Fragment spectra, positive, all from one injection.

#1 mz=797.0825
277.034 100 C13H9O7+
303.013 74
351.034 23 C15H11O10+
81.034 20 C5H5O+
109.029 17 C6H5O2+
333.024 11 C15H9O9+
127.039 11 C6H7O3+
69.034 9 C4H5O+
477.066 8 C21H17O13+
235.024 7 C11H7O6+
219.028 7 C11H7O5+
319.008 6
797.082 5 C35H25O22+ (precursor)
305.029 5 C14H9O8+
ID: The ion is C35H25O22+. Confidence 0.96. Retention time: 263 s.

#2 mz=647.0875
153.018 100 C7H5O4+
127.039 21 C6H7O3+
445.040 13 C20H13O12+
69.034 13 C4H5O+
297.060 10 C13H13O8+
319.009 7
109.029 7 C6H5O2+
81.034 5 C5H5O+
351.035 4
615.062 3
333.024 3
ID: The ion is C28H23O18+. Confidence 0.98. Retention time: 264 s.

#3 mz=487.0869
139.039 100 C7H7O3+
231.029 79 C12H7O5+
163.039 35 C9H7O3+
305.029 30 C14H9O8+
363.049 26 C20H11O7+
437.050 23 C22H13O10+
391.044 19 C21H11O8+
455.061 19 C22H15O11+
441.082 17 C22H17O10+
409.055 17 C21H13O9+
215.034 15 C12H7O4+
381.061 14 C20H13O8+
245.045 12 C13H9O5+
353.065 11 C19H13O7+
ID: The ion is C23H19O12+. Confidence 0.95. Retention time: 265 s.

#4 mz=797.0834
277.034 100 C13H9O7+
303.013 83
351.034 30 C15H11O10+
81.034 19 C5H5O+
109.029 16 C6H5O2+
333.025 13 C15H9O9+
127.039 11 C6H7O3+
69.034 9 C4H5O+
235.023 9 C11H7O6+
477.064 8
275.018 7 C13H7O7+
319.007 6
289.034 6 C14H9O7+
747.580 5
ID: The ion is C35H25O22+. Likely class: Tannins. Confidence 0.96. Retention time: 265 s.

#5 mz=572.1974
167.070 100 C9H11O3+
343.081 63
393.118 53 C19H21O9+
209.044 36 C10H9O5+
211.097 31 C11H15O4+
331.081 24 C17H15O7+
361.092 24 C18H17O8+
192.078 19 C11H12O3+•
210.089 15 C11H14O4+•
375.108 14 C19H19O8+
191.070 13 C11H11O3+
239.055 12 C11H11O6+
193.085 12 C11H13O3+
379.102 10 C18H19O9+
ID: Likely formula C25H30O14 ([M+NH4]+, ion C25H34NO14+). Confidence 0.99. Retention time: 265 s.

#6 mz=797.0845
277.034 100 C13H9O7+
303.014 97
351.034 38 C15H11O10+
109.029 24 C6H5O2+
81.034 22 C5H5O+
69.034 13 C4H5O+
747.568 10
127.039 10 C6H7O3+
333.023 10 C15H9O9+
291.014 10 C13H7O8+
275.019 8 C13H7O7+
319.008 8
235.024 7 C11H7O6+
305.030 6 C14H9O8+
ID: The ion is C35H25O22+. Confidence 0.96. Retention time: 266 s.

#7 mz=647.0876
153.018 100 C7H5O4+
127.039 22 C6H7O3+
69.034 13 C4H5O+
297.060 12 C13H13O8+
109.029 12 C6H5O2+
81.034 7 C5H5O+
351.033 6 C15H11O10+
319.009 5
445.041 5 C20H13O12+
235.023 4 C11H7O6+
219.029 3
333.026 3
615.063 3
303.016 3
ID: The ion is C28H23O18+. Confidence 0.98. Retention time: 269 s.

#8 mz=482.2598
153.127 100 C10H17O+
133.050 22 C5H9O4+
115.039 20 C5H7O3+
135.117 8 C10H15+
97.029 7 C5H5O2+
87.045 5 C4H7O2+
145.050 3
85.029 3
93.070 3
71.050 2
295.102 2
69.034 2
ID: Likely formula C21H36O11 ([M+NH4]+, ion C21H40NO11+). Confidence 0.98. Retention time: 271 s.
Structure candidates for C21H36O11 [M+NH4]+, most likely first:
  C=CC1(C)CCC(C(C)(C)OC2OC(COC3OCC(O)(CO)C3O)C(O)C(O)C2O)O1 0.13
  CC1(C)C2CCC(O)(COC3OC(COC4OCC(O)(CO)C4O)C(O)C(O)C3O)C1C2 0.04
  CC1(C)OC2(C)CCC1CC2OC1OC(COC2OCC(O)(CO)C2O)C(O)C(O)C1O 0.04
  Linalool oxide D 3-[apiosyl-(1->6)-glucoside], C=CC1(C)CCC(OC2OC(COC3OCC(O)(CO)C3O)C(O)C(O)C2O)C(C)(C)O1 0.04
  something else 0.75

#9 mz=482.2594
153.127 100 C10H17O+
133.050 19 C5H9O4+
115.039 19 C5H7O3+
135.117 9 C10H15+
97.029 7 C5H5O2+
87.045 4 C4H7O2+
85.029 3
71.050 3
145.050 3
93.070 3
69.034 2
295.102 2
ID: Likely formula C21H36O11 ([M+NH4]+, ion C21H40NO11+). Confidence 0.98. Retention time: 272 s.
Structure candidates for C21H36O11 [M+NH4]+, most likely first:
  C=CC1(C)CCC(C(C)(C)OC2OC(COC3OCC(O)(CO)C3O)C(O)C(O)C2O)O1 0.13
  CC1(C)C2CCC(O)(COC3OC(COC4OCC(O)(CO)C4O)C(O)C(O)C3O)C1C2 0.04
  CC1(C)OC2(C)CCC1CC2OC1OC(COC2OCC(O)(CO)C2O)C(O)C(O)C1O 0.04
  Linalool oxide D 3-[apiosyl-(1->6)-glucoside], C=CC1(C)CCC(OC2OC(COC3OCC(O)(CO)C3O)C(O)C(O)C2O)C(C)(C)O1 0.04
  something else 0.75

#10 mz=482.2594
153.127 100 C10H17O+
115.039 19 C5H7O3+
133.050 17 C5H9O4+
135.117 9 C10H15+
97.029 6 C5H5O2+
306.058 6
304.053 4
87.045 4
85.029 3
305.056 3
71.050 3
93.070 3
69.034 2
81.071 2
ID: Likely formula C21H36O11 ([M+NH4]+, ion C21H40NO11+). Confidence 0.97. Retention time: 273 s.
Structure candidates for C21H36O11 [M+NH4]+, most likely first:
  C=CC1(C)CCC(C(C)(C)OC2OC(COC3OCC(O)(CO)C3O)C(O)C(O)C2O)O1 0.13
  CC1(C)C2CCC(O)(COC3OC(COC4OCC(O)(CO)C4O)C(O)C(O)C3O)C1C2 0.04
  CC1(C)OC2(C)CCC1CC2OC1OC(COC2OCC(O)(CO)C2O)C(O)C(O)C1O 0.04
  Linalool oxide D 3-[apiosyl-(1->6)-glucoside], C=CC1(C)CCC(OC2OC(COC3OCC(O)(CO)C3O)C(O)C(O)C2O)C(C)(C)O1 0.04
  something else 0.75

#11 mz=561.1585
561.158 100 C25H30NaO13+ (precursor)
317.084 38 C11H18NaO9+
335.094 15 C11H20NaO10+
453.101 13 C18H22NaO12+
517.168 6 C24H30NaO11+
249.052 3 C14H10NaO3+
267.062 3 C14H12NaO4+
393.024 3
139.039 3 C7H7O3+
229.069 2 C8H14NaO6+
351.724 1
53.922 1
ID: Likely formula C25H30O13 ([M+Na]+, ion C25H30NaO13+). Confidence 0.99. Retention time: 287 s.
Structure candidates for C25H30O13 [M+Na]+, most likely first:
  O=C(OCc1ccccc1)c1c(O)cccc1OC1OC(COC2OCC(O)C(O)C2O)C(O)C(O)C1O (in silico) 0.15
  O=C(OCc1ccccc1)c1c(O)cccc1OC1OC(COC2OCC(O)(CO)C2O)C(O)C(O)C1O 0.08
  something else 0.77

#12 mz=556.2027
91.055 100 C7H7+
133.050 26 C5H9O4+
85.029 25 C4H5O2+
145.049 23 C6H9O4+
97.029 23 C5H5O2+
73.029 18 C3H5O2+
115.039 17 C5H7O3+
323.092 17
127.039 16 C6H7O3+
245.081 13 C14H13O4+
359.112 10 C19H19O7+
341.101 9
233.045 8 C12H9O5+
311.091 7
ID: Likely formula C25H30O13 ([M+NH4]+, ion C25H34NO13+). Confidence 0.97. Retention time: 287 s.
Structure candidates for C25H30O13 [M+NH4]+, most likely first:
  O=C(OCc1ccccc1)c1cc(O)ccc1OC1OC(COC2OCC(O)C(O)C2O)C(O)C(O)C1O (in silico) 0.08
  O=C(OCc1ccccc1)c1c(O)cccc1OC1OC(COC2OCC(O)C(O)C2O)C(O)C(O)C1O (in silico) 0.05
  O=C(OCc1ccccc1)c1ccc(OC2OC(COC3OCC(O)C(O)C3O)C(O)C(O)C2O)cc1O 0.04
  something else 0.83

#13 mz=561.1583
561.158 100 C25H30NaO13+ (precursor)
317.084 37 C11H18NaO9+
335.095 15 C11H20NaO10+
453.100 10 C18H22NaO12+
517.167 6 C24H30NaO11+
249.053 3 C14H10NaO3+
267.063 2 C14H12NaO4+
321.058 2 C13H14NaO8+
139.039 2 C7H7O3+
334.653 2
229.068 1
299.075 1
ID: Likely formula C25H30O13 ([M+Na]+, ion C25H30NaO13+). Confidence 0.99. Retention time: 287 s.
Structure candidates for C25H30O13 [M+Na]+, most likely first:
  O=C(OCc1ccccc1)c1c(O)cccc1OC1OC(COC2OCC(O)C(O)C2O)C(O)C(O)C1O (in silico) 0.15
  O=C(OCc1ccccc1)c1c(O)cccc1OC1OC(COC2OCC(O)(CO)C2O)C(O)C(O)C1O 0.08
  something else 0.77

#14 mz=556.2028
91.055 100 C7H7+
85.029 28 C4H5O2+
133.050 27 C5H9O4+
97.029 27 C5H5O2+
145.050 26 C6H9O4+
73.029 19 C3H5O2+
323.092 16
115.039 16 C5H7O3+
127.039 15 C6H7O3+
245.081 12 C14H13O4+
359.114 11 C19H19O7+
341.104 8
233.045 7 C12H9O5+
69.034 6 C4H5O+
ID: Likely formula C25H30O13 ([M+NH4]+, ion C25H34NO13+). Confidence 0.97. Retention time: 288 s.
Structure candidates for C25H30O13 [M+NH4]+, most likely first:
  O=C(OCc1ccccc1)c1cc(O)ccc1OC1OC(COC2OCC(O)C(O)C2O)C(O)C(O)C1O (in silico) 0.08
  O=C(OCc1ccccc1)c1c(O)cccc1OC1OC(COC2OCC(O)C(O)C2O)C(O)C(O)C1O (in silico) 0.05
  O=C(OCc1ccccc1)c1ccc(OC2OC(COC3OCC(O)C(O)C3O)C(O)C(O)C2O)cc1O 0.04
  something else 0.83

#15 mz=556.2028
91.055 100 C7H7+
133.050 25 C5H9O4+
97.029 22 C5H5O2+
85.029 21 C4H5O2+
115.039 20 C5H7O3+
145.049 17 C6H9O4+
73.029 14 C3H5O2+
127.039 8 C6H7O3+
323.091 6
359.114 6 C19H19O7+
245.080 5 C14H13O4+
69.034 5 C4H5O+
57.034 4 C3H5O+
511.316 4
ID: Likely formula C25H30O13 ([M+NH4]+, ion C25H34NO13+). Confidence 0.99. Retention time: 289 s.
Structure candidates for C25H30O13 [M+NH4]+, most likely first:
  O=C(OCc1ccccc1)c1cc(O)ccc1OC1OC(COC2OCC(O)C(O)C2O)C(O)C(O)C1O (in silico) 0.08
  O=C(OCc1ccccc1)c1c(O)cccc1OC1OC(COC2OCC(O)C(O)C2O)C(O)C(O)C1O (in silico) 0.05
  O=C(OCc1ccccc1)c1ccc(OC2OC(COC3OCC(O)C(O)C3O)C(O)C(O)C2O)cc1O 0.04
  something else 0.83

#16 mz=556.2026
91.055 100 C7H7+
115.039 21 C5H7O3+
97.029 17 C5H5O2+
73.029 16 C3H5O2+
245.081 10 C14H13O4+
85.029 8 C4H5O2+
145.050 8 C6H9O4+
127.039 5 C6H7O3+
133.050 4 C5H9O4+
57.034 4 C3H5O+
69.034 4
323.092 2
269.080 2
ID: Likely formula C25H30O13 ([M+NH4]+, ion C25H34NO13+). Confidence 1.00. Retention time: 290 s.
Structure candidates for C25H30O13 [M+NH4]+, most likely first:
  O=C(OCc1ccccc1)c1cc(O)ccc1OC1OC(COC2OCC(O)C(O)C2O)C(O)C(O)C1O (in silico) 0.08
  O=C(OCc1ccccc1)c1c(O)cccc1OC1OC(COC2OCC(O)C(O)C2O)C(O)C(O)C1O (in silico) 0.05
  O=C(OCc1ccccc1)c1ccc(OC2OC(COC3OCC(O)C(O)C3O)C(O)C(O)C2O)cc1O 0.04
  something else 0.83

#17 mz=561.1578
561.158 100 C25H30NaO13+ (precursor)
317.084 29 C11H18NaO9+
335.095 14 C11H20NaO10+
453.100 10 C18H22NaO12+
249.052 5 C14H10NaO3+
517.167 5 C24H30NaO11+
267.063 4 C14H12NaO4+
321.058 1 C13H14NaO8+
429.114 1 C20H22NaO9+
229.068 1
185.042 1
341.368 1
507.201 1
202.090 1
ID: Likely formula C25H30O13 ([M+Na]+, ion C25H30NaO13+). Confidence 0.99. Retention time: 292 s.
Structure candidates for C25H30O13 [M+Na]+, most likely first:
  O=C(OCc1ccccc1)c1c(O)cccc1OC1OC(COC2OCC(O)C(O)C2O)C(O)C(O)C1O (in silico) 0.15
  O=C(OCc1ccccc1)c1c(O)cccc1OC1OC(COC2OCC(O)(CO)C2O)C(O)C(O)C1O 0.08
  something else 0.77

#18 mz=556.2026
91.055 100 C7H7+
115.039 24 C5H7O3+
73.029 20 C3H5O2+
97.029 20 C5H5O2+
245.081 15 C14H13O4+
85.029 11 C4H5O2+
145.050 9 C6H9O4+
127.039 7 C6H7O3+
133.050 7 C5H9O4+
57.034 6 C3H5O+
69.034 4
269.081 4
311.091 4
323.091 3
ID: Likely formula C25H30O13 ([M+NH4]+, ion C25H34NO13+). Confidence 0.99. Retention time: 292 s.
Structure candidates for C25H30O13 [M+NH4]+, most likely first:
  O=C(OCc1ccccc1)c1cc(O)ccc1OC1OC(COC2OCC(O)C(O)C2O)C(O)C(O)C1O (in silico) 0.08
  O=C(OCc1ccccc1)c1c(O)cccc1OC1OC(COC2OCC(O)C(O)C2O)C(O)C(O)C1O (in silico) 0.05
  O=C(OCc1ccccc1)c1ccc(OC2OC(COC3OCC(O)C(O)C3O)C(O)C(O)C2O)cc1O 0.04
  something else 0.83

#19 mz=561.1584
561.158 100 C25H30NaO13+ (precursor)
317.084 26 C11H18NaO9+
335.094 11 C11H20NaO10+
453.101 7
249.052 5 C14H10NaO3+
517.164 3
139.039 3 C7H7O3+
100.015 2
58.029 2
212.186 2
ID: Likely formula C25H30O13 ([M+Na]+, ion C25H30NaO13+). Confidence 0.97. Retention time: 293 s.
Structure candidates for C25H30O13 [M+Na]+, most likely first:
  O=C(OCc1ccccc1)c1c(O)cccc1OC1OC(COC2OCC(O)C(O)C2O)C(O)C(O)C1O (in silico) 0.15
  O=C(OCc1ccccc1)c1c(O)cccc1OC1OC(COC2OCC(O)(CO)C2O)C(O)C(O)C1O 0.08
  something else 0.77

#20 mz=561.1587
561.158 100 C25H30NaO13+ (precursor)
317.084 29 C11H18NaO9+
335.094 14 C11H20NaO10+
453.100 11 C18H22NaO12+
517.166 6
347.203 5
236.890 5
422.004 4
62.029 4
ID: Likely formula C25H30O13 ([M+Na]+, ion C25H30NaO13+). Confidence 0.95. Retention time: 294 s.
Structure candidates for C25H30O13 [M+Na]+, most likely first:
  O=C(OCc1ccccc1)c1c(O)cccc1OC1OC(COC2OCC(O)C(O)C2O)C(O)C(O)C1O (in silico) 0.15
  O=C(OCc1ccccc1)c1c(O)cccc1OC1OC(COC2OCC(O)(CO)C2O)C(O)C(O)C1O 0.08
  something else 0.77

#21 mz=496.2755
167.143 100 C11H19O+
133.050 13 C5H9O4+
149.132 12 C11H17+
115.039 12 C5H7O3+
95.086 5 C7H11+
97.029 4 C5H5O2+
71.050 3
87.045 3
107.086 3
334.667 2
334.687 2
ID: Likely formula C22H38O11 ([M+NH4]+, ion C22H42NO11+). Confidence 0.98. Retention time: 296 s.

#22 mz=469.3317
405.315 100 C29H41O+
205.159 100 C14H21O+
187.148 98 C14H19+
201.164 88 C15H21+
423.326 87
469.331 82 C30H45O4+ (precursor)
199.148 56 C15H19+
219.174 45 C15H23O+
119.086 43 C9H11+
189.164 42 C14H21+
451.323 38 C30H43O3+
185.133 38 C14H17+
121.101 36 C9H13+
213.164 35 C16H21+
ID: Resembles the [M+H]+ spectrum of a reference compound (C=C(C)C1CCC2(C(=O)O)CCC3(C)C(CCC4C5(C)CCC(=O)C(C)(C)C5C(O)CC43C)C12, m/z 471.3469); the precursor differs by -H2. 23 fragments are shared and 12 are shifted. Formula C30H44O4, [M+H]+. Likely change: two fewer hydrogens (one more ring or double bond). The formula is firmer than the structure. Retention time: 302 s.

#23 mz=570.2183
91.055 100 C7H7+
151.039 20 C8H7O3+
259.096 11 C15H15O4+
85.029 9 C4H5O2+
145.049 8 C6H9O4+
73.029 5 C3H5O2+
133.050 5 C5H9O4+
97.029 5 C5H5O2+
127.039 4 C6H7O3+
241.085 4
104.107 4
283.082 4
115.039 3
163.060 2
ID: Likely formula C26H32O13 ([M+NH4]+, ion C26H36NO13+). Likely class: Benzene and substituted derivatives. Confidence 0.98. Retention time: 312 s.

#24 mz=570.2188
91.055 100 C7H7+
151.039 16 C8H7O3+
259.097 13 C15H15O4+
115.039 7 C5H7O3+
73.029 7 C3H5O2+
97.029 6 C5H5O2+
241.086 6 C15H13O3+
85.029 3
127.039 3
133.049 2
ID: Likely formula C26H32O13 ([M+NH4]+, ion C26H36NO13+). Likely class: Benzene and substituted derivatives. Confidence 0.99. Retention time: 315 s.

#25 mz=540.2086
91.055 100 C7H7+
85.029 17 C4H5O2+
133.050 17 C5H9O4+
73.029 17 C3H5O2+
145.050 16 C6H9O4+
97.029 15 C5H5O2+
115.039 11 C5H7O3+
127.039 10 C6H7O3+
229.086 8 C14H13O3+
163.060 5 C6H11O5+
107.049 4
69.034 4
57.034 3
241.070 3
ID: Likely formula C25H30O12 ([M+NH4]+, ion C25H34NO12+). Confidence 0.99. Retention time: 320 s.

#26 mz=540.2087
91.055 100 C7H7+
133.050 19 C5H9O4+
145.050 18 C6H9O4+
85.029 17 C4H5O2+
97.029 17 C5H5O2+
73.029 15 C3H5O2+
115.039 13 C5H7O3+
127.039 10 C6H7O3+
229.086 7 C14H13O3+
163.060 5 C6H11O5+
69.034 4 C4H5O+
57.034 3
241.071 3
107.050 2
ID: Likely formula C25H30O12 ([M+NH4]+, ion C25H34NO12+). Confidence 0.99. Retention time: 321 s.

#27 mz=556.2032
91.055 100 C7H7+
245.081 12 C14H13O4+
73.029 12 C3H5O2+
133.049 11 C5H9O4+
97.029 11 C5H5O2+
85.029 10 C4H5O2+
145.049 7 C6H9O4+
115.039 6 C5H7O3+
127.039 5 C6H7O3+
61.029 2
241.071 2
ID: Likely formula C25H30O13 ([M+NH4]+, ion C25H34NO13+). Confidence 1.00. Retention time: 322 s.
Structure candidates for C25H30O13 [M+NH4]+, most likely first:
  O=C(OCc1ccccc1)c1cc(O)ccc1OC1OC(COC2OCC(O)C(O)C2O)C(O)C(O)C1O (in silico) 0.08
  O=C(OCc1ccccc1)c1c(O)cccc1OC1OC(COC2OCC(O)C(O)C2O)C(O)C(O)C1O (in silico) 0.05
  O=C(OCc1ccccc1)c1ccc(OC2OC(COC3OCC(O)C(O)C3O)C(O)C(O)C2O)cc1O 0.04
  something else 0.83

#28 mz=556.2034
91.055 100 C7H7+
245.081 14 C14H13O4+
73.029 13 C3H5O2+
97.029 12 C5H5O2+
133.050 10 C5H9O4+
85.029 9 C4H5O2+
127.039 7 C6H7O3+
145.050 7 C6H9O4+
115.039 6 C5H7O3+
209.826 4
167.035 3
196.053 3
261.318 3
322.689 2
ID: Likely formula C25H30O13 ([M+NH4]+, ion C25H34NO13+). Confidence 0.99. Retention time: 323 s.
Structure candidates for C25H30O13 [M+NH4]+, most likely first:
  O=C(OCc1ccccc1)c1cc(O)ccc1OC1OC(COC2OCC(O)C(O)C2O)C(O)C(O)C1O (in silico) 0.08
  O=C(OCc1ccccc1)c1c(O)cccc1OC1OC(COC2OCC(O)C(O)C2O)C(O)C(O)C1O (in silico) 0.05
  O=C(OCc1ccccc1)c1ccc(OC2OC(COC3OCC(O)C(O)C3O)C(O)C(O)C2O)cc1O 0.04
  something else 0.83

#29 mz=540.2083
91.055 100 C7H7+
107.049 35 C7H7O+
115.039 21 C5H7O3+
73.029 16 C3H5O2+
97.029 15 C5H5O2+
85.029 8 C4H5O2+
145.050 6 C6H9O4+
133.050 5 C5H9O4+
127.039 5 C6H7O3+
229.086 5 C14H13O3+
57.034 3
69.034 3
241.071 2
ID: Likely formula C25H30O12 ([M+NH4]+, ion C25H34NO12+). Confidence 1.00. Retention time: 325 s.

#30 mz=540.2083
91.055 100 C7H7+
107.049 41 C7H7O+
115.039 21 C5H7O3+
73.029 14 C3H5O2+
97.029 14 C5H5O2+
85.029 9 C4H5O2+
145.049 6 C6H9O4+
229.086 6 C14H13O3+
127.039 6 C6H7O3+
133.049 6 C5H9O4+
69.034 4
57.034 3
ID: Likely formula C25H30O12 ([M+NH4]+, ion C25H34NO12+). Confidence 1.00. Retention time: 326 s.

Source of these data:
Sample origin: Rosa carolina
Acquired on: Orbitrap Fusion
Material: leaf
Setting: botanical garden, adult live plants
Dataset: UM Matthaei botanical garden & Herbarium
Keywords: Plant peptides
